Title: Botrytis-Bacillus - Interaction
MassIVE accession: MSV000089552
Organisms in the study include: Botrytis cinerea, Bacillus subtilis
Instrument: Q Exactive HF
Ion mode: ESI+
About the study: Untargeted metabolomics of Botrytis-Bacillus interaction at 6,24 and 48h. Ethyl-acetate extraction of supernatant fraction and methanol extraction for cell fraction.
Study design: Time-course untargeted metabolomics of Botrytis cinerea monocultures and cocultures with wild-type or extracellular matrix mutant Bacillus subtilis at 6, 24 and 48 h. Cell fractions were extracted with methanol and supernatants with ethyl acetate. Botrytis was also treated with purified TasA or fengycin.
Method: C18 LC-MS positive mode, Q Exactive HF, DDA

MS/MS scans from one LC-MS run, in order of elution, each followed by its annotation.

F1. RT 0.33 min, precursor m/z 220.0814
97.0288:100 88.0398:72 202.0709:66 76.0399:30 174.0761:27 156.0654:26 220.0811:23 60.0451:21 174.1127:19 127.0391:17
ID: Peaks explained: 202.0709 C8H12NO5+, 174.0761 C7H12NO4+, 156.0654 C7H10NO3+, 97.0288 C5H5O2+, 88.0398 C3H6NO2+, 76.0399 C2H6NO2+. The ion is C8H14NO6+. (p = 1.00)

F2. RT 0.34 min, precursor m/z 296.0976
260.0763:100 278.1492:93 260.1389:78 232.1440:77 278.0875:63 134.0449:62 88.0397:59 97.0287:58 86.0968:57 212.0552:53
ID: Fragments: 278.0875 C10H16NO8+, 260.0763 C10H14NO7+, 134.0449 C4H8NO4+. C10H18NO9+; most likely C10H17NO9 as [M+H]+. No structure assigned. (p = 0.92).
Chance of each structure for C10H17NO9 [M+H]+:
O=C(O)CC(NCC(=O)C(O)C(O)C(O)CO)C(=O)O: 0.23
O=C(O)CC(NCC1(O)OC(CO)C(O)C1O)C(=O)O: 0.07
O=CC(NC(CC(=O)O)C(=O)O)C(O)C(O)C(O)CO: 0.04
other: 0.66

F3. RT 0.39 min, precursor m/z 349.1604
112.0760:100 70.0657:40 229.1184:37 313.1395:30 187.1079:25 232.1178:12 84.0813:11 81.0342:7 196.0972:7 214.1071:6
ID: Main product ions: 229.1184 C10H17N2O4+, 112.0760 C6H10NO+, 70.0657 C4H8N+. Ion formula probably C14H25N2O8+. (p = 0.69).
Chance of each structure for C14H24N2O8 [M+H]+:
CC(NC(=O)C1CCCN1CC1(O)OC(CO)C(O)C1O)C(=O)O (in silico): 0.11
other: 0.89
